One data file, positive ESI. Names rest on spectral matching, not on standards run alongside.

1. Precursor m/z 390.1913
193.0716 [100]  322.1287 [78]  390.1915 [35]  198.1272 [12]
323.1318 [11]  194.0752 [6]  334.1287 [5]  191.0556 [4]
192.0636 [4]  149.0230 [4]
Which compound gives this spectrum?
Neutral formula C22H23N5O2 ([M+H]+); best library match Roquefortine C, SMILES c1ccc2c(c1)NC1N3C(=O)C(=Cc4cnc[nH]4)N=C(O)C3CC21C(C)(C)C=C. Retention 7.8 min.
Fragment ions: m/z 191.0556 C8H7N4O2+ | m/z 193.0716 C8H9N4O2+ | m/z 198.1272 C14H16N+ | m/z 322.1287 C17H16N5O2+ loss of C5H8 | m/z 334.1287 C18H16N5O2+ loss of C4H8 | m/z 390.1915 C22H24N5O2+ precursor

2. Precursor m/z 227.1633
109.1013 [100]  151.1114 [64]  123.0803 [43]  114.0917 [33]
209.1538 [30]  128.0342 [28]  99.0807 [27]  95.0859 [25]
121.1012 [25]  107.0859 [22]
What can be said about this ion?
C13H23O3+; most likely C13H22O3 as [M+H]+. No structure assigned. Retention 7.7 min.
Fragment ions: m/z 95.0859 C7H11+ | m/z 99.0807 C6H11O+ | m/z 107.0859 C8H11+ | m/z 109.1013 C8H13+ | m/z 121.1012 C9H13+ | m/z 123.0803 C8H11O+ | m/z 151.1114 C10H15O+ loss of C3H8O2 | m/z 209.1538 C13H21O2+ loss of H2O

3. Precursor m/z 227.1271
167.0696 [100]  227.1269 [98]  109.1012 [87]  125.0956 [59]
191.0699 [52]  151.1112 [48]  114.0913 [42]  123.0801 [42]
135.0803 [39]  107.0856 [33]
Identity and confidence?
Ion formula C12H19O4+; adduct and structure open. Retention 7.9 min.
Fragment ions: m/z 107.0856 C8H11+ | m/z 109.1012 C8H13+ | m/z 123.0801 C8H11O+ | m/z 125.0956 C8H13O+ | m/z 135.0803 C9H11O+ loss of C3H8O3 | m/z 151.1112 C10H15O+ loss of C2H4O3 | m/z 167.0696 C9H11O3+ loss of C3H8O | m/z 227.1269 C12H19O4+ precursor

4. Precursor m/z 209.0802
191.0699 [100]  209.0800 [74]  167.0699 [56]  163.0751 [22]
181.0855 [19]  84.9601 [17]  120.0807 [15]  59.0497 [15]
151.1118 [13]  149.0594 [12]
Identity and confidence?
Precursor ion composition C11H13O4+; no structure assigned. Retention 7.9 min.
Fragment ions: m/z 59.0497 C3H7O+ | m/z 149.0594 C9H9O2+ loss of C2H4O2 | m/z 163.0751 C10H11O2+ loss of CH2O2 | m/z 167.0699 C9H11O3+ loss of C2H2O | m/z 181.0855 C10H13O3+ loss of CO | m/z 191.0699 C11H11O3+ loss of H2O | m/z 209.0800 C11H13O4+ precursor

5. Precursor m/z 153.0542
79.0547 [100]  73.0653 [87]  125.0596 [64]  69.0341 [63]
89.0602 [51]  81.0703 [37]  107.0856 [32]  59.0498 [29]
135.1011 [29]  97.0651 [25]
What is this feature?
Ion formula C8H9O3+; adduct and structure open. Retention 7.8 min.
Fragment ions: m/z 69.0341 C4H5O+ loss of C4H4O2 | m/z 79.0547 C6H7+ loss of C2H2O3 | m/z 81.0703 C6H9+ loss of C2O3 | m/z 97.0651 C6H9O+ loss of C2O2 | m/z 125.0596 C7H9O2+ loss of CO

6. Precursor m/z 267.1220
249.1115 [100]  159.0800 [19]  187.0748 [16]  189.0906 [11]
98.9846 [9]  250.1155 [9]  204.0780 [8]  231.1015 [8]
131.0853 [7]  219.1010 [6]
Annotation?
C14H19O5+; most likely C14H18O5 as [M+H]+. No structure assigned. Retention 7.8 min.
Fragment ions: m/z 131.0853 C10H11+ | m/z 159.0800 C11H11O+ | m/z 187.0748 C12H11O2+ loss of C2H8O3 | m/z 189.0906 C12H13O2+ loss of C2H6O3 | m/z 219.1010 C13H15O3+ loss of CH4O2 | m/z 231.1015 C14H15O3+ loss of 2 H2O | m/z 249.1115 C14H17O4+ loss of H2O

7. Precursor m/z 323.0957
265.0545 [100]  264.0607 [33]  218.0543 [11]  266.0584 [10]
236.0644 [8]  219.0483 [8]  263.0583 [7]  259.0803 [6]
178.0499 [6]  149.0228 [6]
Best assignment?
Not annotated. Retention 7.9 min.

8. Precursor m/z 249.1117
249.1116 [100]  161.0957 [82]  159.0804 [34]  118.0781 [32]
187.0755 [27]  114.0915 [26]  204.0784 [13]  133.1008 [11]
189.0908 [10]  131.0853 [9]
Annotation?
Ion formula C14H17O4+; adduct and structure open. Retention 7.9 min.
Fragment ions: m/z 118.0781 C9H10+• | m/z 131.0853 C10H11+ | m/z 133.1008 C10H13+ | m/z 159.0804 C11H11O+ loss of C3H6O3 | m/z 161.0957 C11H13O+ loss of C3H4O3 | m/z 187.0755 C12H11O2+ loss of C2H6O2 | m/z 189.0908 C12H13O2+ loss of C2H4O2 | m/z 204.0784 C12H12O3+• | m/z 249.1116 C14H17O4+ precursor
Ranked candidates for C14H16O4 [M+H]+: COC(=O)C1(C)CCc2cc(OC)ccc2C1=O 0.10 | none of these 0.90

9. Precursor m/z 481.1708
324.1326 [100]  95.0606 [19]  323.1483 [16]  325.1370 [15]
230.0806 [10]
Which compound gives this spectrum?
Unknown. Retention 7.5 min.

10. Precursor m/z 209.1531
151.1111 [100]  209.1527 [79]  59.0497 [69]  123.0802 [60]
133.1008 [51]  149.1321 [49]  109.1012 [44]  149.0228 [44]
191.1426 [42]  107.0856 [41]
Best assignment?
Ion formula C13H21O2+; adduct and structure open. Retention 7.7 min.
Fragment ions: m/z 59.0497 C3H7O+ | m/z 107.0856 C8H11+ | m/z 109.1012 C8H13+ | m/z 123.0802 C8H11O+ loss of C5H10O | m/z 133.1008 C10H13+ loss of C3H8O2 | m/z 149.1321 C11H17+ loss of C2H4O2 | m/z 151.1111 C10H15O+ loss of C3H6O | m/z 191.1426 C13H19O+ loss of H2O | m/z 209.1527 C13H21O2+ precursor

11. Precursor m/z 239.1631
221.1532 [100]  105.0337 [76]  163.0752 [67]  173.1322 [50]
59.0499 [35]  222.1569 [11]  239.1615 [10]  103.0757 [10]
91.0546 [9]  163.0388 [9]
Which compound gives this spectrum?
Best ion formula, uncertain: C14H23O3+. Retention 7.8 min.
Fragment ions: m/z 59.0499 C3H7O+ | m/z 91.0546 C7H7+ | m/z 103.0757 C5H11O2+ | m/z 105.0337 C7H5O+ | m/z 173.1322 C13H17+ loss of CH6O3 | m/z 221.1532 C14H21O2+ loss of H2O | m/z 239.1615 C14H23O3+ precursor

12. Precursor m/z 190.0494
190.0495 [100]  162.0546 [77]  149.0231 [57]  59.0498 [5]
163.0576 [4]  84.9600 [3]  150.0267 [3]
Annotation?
Ion formula C10H8NO3+; adduct and structure open. Retention 7.5 min.
Fragment ions: m/z 149.0231 C8H5O3+ loss of C2H3N | m/z 162.0546 C9H8NO2+ loss of CO | m/z 190.0495 C10H8NO3+ precursor

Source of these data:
Organisms in the study include: Bacteria, Fungi
Acquired on: Q Exactive Plus
Setting: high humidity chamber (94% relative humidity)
Material: building material coupon swab
Data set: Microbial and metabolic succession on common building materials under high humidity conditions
